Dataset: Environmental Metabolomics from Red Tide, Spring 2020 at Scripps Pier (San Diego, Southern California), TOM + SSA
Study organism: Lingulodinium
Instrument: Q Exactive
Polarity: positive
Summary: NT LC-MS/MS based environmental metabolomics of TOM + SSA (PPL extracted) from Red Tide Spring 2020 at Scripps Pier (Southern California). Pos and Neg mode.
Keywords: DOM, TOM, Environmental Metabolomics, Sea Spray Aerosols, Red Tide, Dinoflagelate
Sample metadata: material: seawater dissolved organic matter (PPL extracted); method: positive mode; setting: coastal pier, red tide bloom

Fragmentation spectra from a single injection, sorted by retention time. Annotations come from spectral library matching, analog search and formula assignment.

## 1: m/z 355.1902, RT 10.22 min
79.0549:170 [C6H7+]
81.0705:181 [C6H9+]
91.0544:277 [C7H7+]
93.0704:260 [C7H9+]
95.0496:132
105.0703:208 [C8H9+]
107.0495:273 [C7H7O+]
109.0651:444 [C7H9O+]
117.0702:193 [C9H9+]
119.0858:124 [C9H11+]
121.0650:174 [C8H9O+]
129.0699:167 [C10H9+]
131.0857:212 [C10H11+]
133.0648:148 [C9H9O+]
135.0805:244 [C9H11O+]
143.0857:136 [C11H11+]
145.0648:134
145.1011:170 [C11H13+]
147.0805:199 [C10H11O+]
149.0598:999 [C9H9O2+]
163.0753:160 [C10H11O2+ (C12H16O2 lost)]
171.0804:149
173.0963:130
201.0910:147 [C13H13O2+ (C9H14O2 lost)]
203.1065:173 [C13H15O2+ (C9H12O2 lost)]
227.1065:168 [C15H15O2+ (C7H12O2 lost)]
281.1535:214
355.1879:316 [precursor]
ID: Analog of Gestoden (C#CC1(O)C=CC2C3CC=C4CC(=O)CCC4C3CCC21CC); mass difference +43.9898, +CO2. (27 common, 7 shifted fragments) So [M+H]+ of C22H26O4. The scaffold is a hypothesis.

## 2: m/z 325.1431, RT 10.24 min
79.0548:70 [C6H7+]
81.0704:43 [C6H9+]
91.0546:92 [C7H7+]
93.0703:102 [C7H9+]
105.0702:61 [C8H9+]
107.0857:47 [C8H11+]
117.0700:56 [C9H9+]
119.0856:50 [C9H11+]
121.1013:95 [C9H13+]
129.0699:108 [C10H9+ (C10H12O4 lost)]
131.0855:62 [C10H11+ (C10H10O4 lost)]
143.0855:52 [C11H11+ (C9H10O4 lost)]
145.1011:52 [C11H13+ (C9H8O4 lost)]
155.0854:43 [C12H11+ (C8H10O4 lost)]
157.1010:46 [C12H13+ (C8H8O4 lost)]
167.0854:470 [C13H11+ (C7H10O4 lost)]
169.1010:63 [C13H13+ (C7H8O4 lost)]
177.0696:45 [C14H9+ (C6H12O4 lost)]
178.0775:83
179.0854:260 [C14H11+ (C6H10O4 lost)]
183.1166:44 [C14H15+ (C6H6O4 lost)]
195.0803:430 [C14H11O+ (C6H10O3 lost)]
205.0644:289 [C15H9O+ (C5H12O3 lost)]
223.0751:999 [C15H11O2+ (C5H10O2 lost)]
233.0595:848
251.0698:606 [C16H11O3+ (C4H10O lost)]
251.1061:374 [C17H15O2+ (C3H6O2 lost)]
279.1013:70 [C18H15O3+ (C2H6O lost)]
ID: Composition C20H21O4+; not identified further.

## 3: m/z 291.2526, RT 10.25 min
81.0705:58 [C6H9+]
83.0861:41 [C6H11+]
85.1018:339 [C6H13+]
89.0603:999
91.0548:36
93.0703:48 [C7H9+ (C9H26O4 lost)]
95.0861:38
99.0446:36
105.0702:41 [C8H9+ (C8H26O4 lost)]
107.0708:55 [C4H11O3+ (C12H24O lost)]
107.0860:40 [C8H11+ (C8H24O4 lost)]
109.1016:40 [C8H13+ (C8H22O4 lost)]
111.0443:36
117.0700:44
119.0857:42 [C9H11+ (C7H24O4 lost)]
121.1018:38
131.0857:47
133.0861:207
133.1009:41 [C10H13+ (C6H22O4 lost)]
143.0855:38
145.1010:39
151.0966:467 [C6H15O4+ (C10H20 lost)]
171.1169:46
173.1324:37
177.0912:39
231.1384:37
235.0964:36
273.1846:61
ID: Likely formula C16H34O4 ([M+H]+, ion C16H35O4+). Likely class: Organooxygen compounds.
Ranked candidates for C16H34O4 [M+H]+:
- 2-[2-(2-decoxyethoxy)ethoxy]ethanol, CCCCCCCCCCOCCOCCOCCO, p=0.30
- 2-[2-[2-(8-methylnonoxy)ethoxy]ethoxy]ethanol, CC(C)CCCCCCCOCCOCCOCCO, p=0.16
- 2-[2-[2-(7-methylnonoxy)ethoxy]ethoxy]ethanol, CCC(C)CCCCCCOCCOCCOCCO, p=0.06
- 2-[2-[2-(3-methylnonoxy)ethoxy]ethoxy]ethanol, CCCCCCC(C)CCOCCOCCOCCO, p=0.06
- something else, p=0.42

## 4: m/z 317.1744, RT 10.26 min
79.0548:106 [C6H7+]
81.0705:109 [C6H9+]
91.0547:87 [C7H7+]
93.0703:134 [C7H9+]
95.0859:45 [C7H11+]
97.0652:111 [C6H9O+]
105.0702:72 [C8H9+]
107.0495:61 [C7H7O+]
107.0858:80 [C8H11+]
109.0651:83 [C7H9O+]
109.1015:48 [C8H13+]
117.0700:57 [C9H9+]
119.0857:64 [C9H11+ (C10H14O4 lost)]
121.0650:62 [C8H9O+ (C11H16O3 lost)]
121.1013:87 [C9H13+ (C10H12O4 lost)]
129.0699:42 [C10H9+ (C9H16O4 lost)]
131.0856:81 [C10H11+ (C9H14O4 lost)]
133.1012:45 [C10H13+ (C9H12O4 lost)]
135.0441:144 [C8H7O2+ (C11H18O2 lost)]
135.0804:48 [C9H11O+ (C10H14O3 lost)]
137.0597:52 [C8H9O2+ (C11H16O2 lost)]
143.0855:43 [C11H11+ (C8H14O4 lost)]
145.1012:58 [C11H13+ (C8H12O4 lost)]
149.0961:76 [C10H13O+ (C9H12O3 lost)]
163.0753:52 [C10H11O2+ (C9H14O2 lost)]
169.1011:41 [C13H13+ (C6H12O4 lost)]
177.0910:86 [C11H13O2+ (C8H12O2 lost)]
257.1534:999 [C17H21O2+ (C2H4O2 lost)]
ID: Composition C19H25O4+; not identified further.

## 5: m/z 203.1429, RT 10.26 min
79.0549:56 [C6H7+ (C8H12O lost)]
81.0706:30 [C6H9+ (C8H10O lost)]
91.0547:59 [C7H7+ (C7H12O lost)]
93.0704:66 [C7H9+ (C7H10O lost)]
95.0497:65
95.0861:35 [C7H11+ (C7H8O lost)]
105.0702:97 [C8H9+ (C6H10O lost)]
109.0652:30 [C7H9O+ (C7H10 lost)]
117.0701:87 [C9H9+ (C5H10O lost)]
119.0858:96 [C9H11+ (C5H8O lost)]
121.0651:30 [C8H9O+ (C6H10 lost)]
121.1015:32 [C9H13+ (C5H6O lost)]
129.0700:37 [C10H9+ (C4H10O lost)]
131.0857:41 [C10H11+ (C4H8O lost)]
133.1013:168 [C10H13+ (C4H6O lost)]
143.0856:87 [C11H11+ (C3H8O lost)]
145.1012:91 [C11H13+ (C3H6O lost)]
147.0804:44 [C10H11O+ (C4H8 lost)]
147.1168:32 [C11H15+ (C3H4O lost)]
157.1012:91 [C12H13+ (C2H6O lost)]
159.1169:40 [C12H15+ (C2H4O lost)]
161.0962:47 [C11H13O+ (C3H6 lost)]
161.1323:30 [C12H17+ (C2H2O lost)]
170.1091:60 [C13H14+•]
175.1118:40 [C12H15O+ (C2H4 lost)]
175.1483:41 [C13H19+ (CO lost)]
185.1325:124 [C14H17+ (H2O lost)]
203.1431:999 [precursor]
ID: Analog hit: 8a-methyl-3,5-dimethylidene-dodecahydronaphtho[2,3-b]furan-2-one | C=C1C(=O)OC2CC3(C)CCCC(=C)C3CC12 | [M+H-H2O]+ | delta -12.0000 | -C. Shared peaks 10, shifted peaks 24. Ion formula C14H19O+. The scaffold is a hypothesis.

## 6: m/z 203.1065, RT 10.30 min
79.0548:31
91.0547:42 [C7H7+ (C6H8O2 lost)]
93.0704:39
105.0703:77 [C8H9+ (C5H6O2 lost)]
117.0701:58 [C9H9+ (C4H6O2 lost)]
119.0858:47 [C9H11+ (C4H4O2 lost)]
121.0650:36
133.1013:283 [C10H13+ (C3H2O2 lost)]
143.0855:32
145.1012:47 [C11H13+ (C2H2O2 lost)]
147.0805:39
157.1012:38
161.0961:999 [C11H13O+ (C2H2O lost)]
170.1089:68
175.1118:202 [C12H15O+ (CO lost)]
185.1325:78
203.1066:503 [precursor]
ID: Composition C13H15O2+; not identified further.

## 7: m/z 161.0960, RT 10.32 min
79.0550:11 [C6H7+ (C5H6O lost)]
91.0548:66 [C7H7+ (C4H6O lost)]
93.0704:21 [C7H9+ (C4H4O lost)]
105.0703:242 [C8H9+ (C3H4O lost)]
115.0544:11 [C9H7+ (C2H6O lost)]
117.0702:16 [C9H9+ (C2H4O lost)]
118.0778:9
119.0858:28 [C9H11+ (C2H2O lost)]
121.0651:32 [C8H9O+ (C3H4 lost)]
128.0622:16
131.0493:7 [C9H7O+ (C2H6 lost)]
131.0857:35 [C10H11+ (CH2O lost)]
133.0650:34
133.1013:226 [C10H13+ (CO lost)]
143.0857:15 [C11H11+ (H2O lost)]
145.0650:10 [C10H9O+ (CH4 lost)]
146.0727:79 [C10H10O+•]
161.0961:999 [precursor]
ID: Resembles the [M+H]+ spectrum of 4-Phenyl-3-buten-2-one (CC(=O)C=Cc1ccccc1, m/z 147.0804); the precursor differs by +CH2. 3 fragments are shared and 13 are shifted. Likely C11H12O, observed as [M+H]+. Most simply one more CH2 (methylated form or homolog), position undetermined. The formula is firmer than the structure. Possibly an in-source product of 6.

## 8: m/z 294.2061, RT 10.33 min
161.0960:363 [C11H13O+ (C6H15NO2 lost)]
165.0545:198 [C9H9O3+ (C8H19N lost)]
175.1117:99 [C12H15O+ (C5H13NO2 lost)]
179.1065:92 [C11H15O2+ (C6H13NO lost)]
203.1065:418
221.1171:999 [C13H17O3+ (C4H11N lost)]
ID: Composition C17H28NO3+; not identified further. Likely class: Benzene and substituted derivatives.

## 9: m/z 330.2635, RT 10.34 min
76.0400:999 [C2H6NO2+]
79.0549:48 [C6H7+]
81.0705:145 [C6H9+]
83.0862:119 [C6H11+]
93.0704:67 [C7H9+]
95.0860:114 [C7H11+]
97.0653:46 [C6H9O+]
97.1017:123 [C7H13+]
107.0859:79 [C8H11+]
109.1015:75 [C8H13+]
111.1172:56 [C8H15+]
121.1015:137 [C9H13+]
123.1172:66 [C9H15+]
135.1170:119 [C10H15+ (C8H21NO4 lost)]
137.1326:35 [C10H17+ (C8H19NO4 lost)]
146.1046:31
149.1327:84 [C11H17+ (C7H19NO4 lost)]
163.1481:62 [C12H19+ (C6H17NO4 lost)]
219.2110:97 [C16H27+ (C2H9NO4 lost)]
237.2214:60 [C16H29O+ (C2H7NO3 lost)]
312.2535:324 [C18H34NO3+ (H2O lost)]
330.2658:33 [precursor]
ID: [M+H]+ of 3-hydroxyhexadecanoyl glycine (C18H35NO4); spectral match. CCCCCCCCCCCCCC(O)CC(=O)NCC(=O)O Chain isomers are possible. Compound class: Organic acids and derivatives / Carboxylic acids and derivatives.

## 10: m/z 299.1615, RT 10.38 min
79.0548:175 [C6H7+]
81.0704:216 [C6H9+]
83.0862:304 [C6H11+]
91.0547:312 [C7H7+]
93.0703:281 [C7H9+]
95.0861:285 [C7H11+]
101.0966:277 [C6H13O+ (C11H11NaO2 lost)]
105.0704:228 [C8H9+ (C9H15NaO3 lost)]
107.0860:178 [C8H11+ (C9H13NaO3 lost)]
117.0702:202 [C9H9+ (C8H15NaO3 lost)]
119.0858:618 [C9H11+ (C8H13NaO3 lost)]
120.0892:292
121.1015:175 [C9H13+ (C8H11NaO3 lost)]
129.0700:244 [C10H9+ (C7H15NaO3 lost)]
131.0857:224 [C10H11+ (C7H13NaO3 lost)]
133.1014:249 [C10H13+ (C7H11NaO3 lost)]
143.0857:280 [C11H11+ (C6H13NaO3 lost)]
145.1015:203 [C11H13+ (C6H11NaO3 lost)]
157.1013:265 [C12H13+ (C5H11NaO3 lost)]
159.1170:185 [C12H15+ (C5H9NaO3 lost)]
169.1011:189 [C13H13+ (C4H11NaO3 lost)]
171.1170:265 [C13H15+ (C4H9NaO3 lost)]
183.1170:213 [C14H15+ (C3H9NaO3 lost)]
197.1329:188 [C15H17+ (C2H7NaO3 lost)]
199.0731:740 [C11H12NaO2+ (C6H12O lost)]
253.1951:203
281.1904:215
299.1627:999 [precursor]
ID: Composition C17H24NaO3+; not identified further. Another ion of the same compound would help confirm this.

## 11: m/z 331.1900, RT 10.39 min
76.0400:244
79.0549:94 [C6H7+]
81.0705:137 [C6H9+]
91.0547:85 [C7H7+]
93.0704:117 [C7H9+]
95.0860:124 [C7H11+]
101.0601:81 [C5H9O2+]
105.0703:96 [C8H9+]
107.0859:111 [C8H11+]
109.0651:78 [C7H9O+]
119.0858:86 [C9H11+]
121.1014:176 [C9H13+]
129.0549:75 [C6H9O3+]
131.0856:88 [C10H11+]
133.1013:84 [C10H13+ (C10H14O4 lost)]
135.0806:76 [C9H11O+ (C11H16O3 lost)]
145.1014:94 [C11H13+ (C9H14O4 lost)]
149.0598:408 [C9H9O2+ (C11H18O2 lost)]
149.0960:91 [C10H13O+ (C10H14O3 lost)]
167.0706:73 [C9H11O3+ (C11H16O lost)]
171.1169:73 [C13H15+ (C7H12O4 lost)]
177.0910:103 [C11H13O2+ (C9H14O2 lost)]
189.1273:78 [C13H17O+ (C7H10O3 lost)]
191.1068:138 [C12H15O2+ (C8H12O2 lost)]
191.1431:316 [C13H19O+ (C7H8O3 lost)]
271.1693:999 [C18H23O2+ (C2H4O2 lost)]
313.2555:103
331.1899:363 [precursor]
ID: Composition C20H27O4+; not identified further.

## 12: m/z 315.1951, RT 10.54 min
79.0549:92 [C6H7+]
81.0705:88 [C6H9+]
91.0549:92 [C7H7+]
93.0704:102 [C7H9+]
95.0860:97 [C7H11+]
105.0704:101 [C8H9+]
107.0860:221 [C8H11+]
109.0652:287 [C7H9O+]
117.0702:85 [C9H9+ (C11H18O3 lost)]
119.0858:98 [C9H11+ (C11H16O3 lost)]
121.1015:123 [C9H13+ (C11H14O3 lost)]
131.0856:91 [C10H11+ (C10H16O3 lost)]
133.1013:90 [C10H13+ (C10H14O3 lost)]
135.0807:101 [C9H11O+ (C11H16O2 lost)]
145.1014:102 [C11H13+ (C9H14O3 lost)]
151.0755:173 [C9H11O2+ (C11H16O lost)]
157.1012:153 [C12H13+ (C8H14O3 lost)]
159.1170:92 [C12H15+ (C8H12O3 lost)]
171.1171:109 [C13H15+ (C7H12O3 lost)]
173.1326:100 [C13H17+ (C7H10O3 lost)]
185.0963:218 [C13H13O+ (C7H14O2 lost)]
185.1323:87 [C14H17+ (C6H10O3 lost)]
191.1431:137 [C13H19O+ (C7H8O2 lost)]
199.1121:93 [C14H15O+ (C6H12O2 lost)]
255.1745:85 [C18H23O+ (C2H4O2 lost)]
259.1331:99 [C16H19O3+ (C4H8 lost)]
297.1855:95 [C20H25O2+ (H2O lost)]
315.1958:999 [precursor]
ID: Composition C20H27O3+; not identified further.
Ranked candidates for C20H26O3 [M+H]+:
- 4-Oxoretinoic acid, CC(C=CC1=C(C)C(=O)CCC1(C)C)=CC=CC(C)=CC(=O)O, p=0.25
- something else, p=0.75
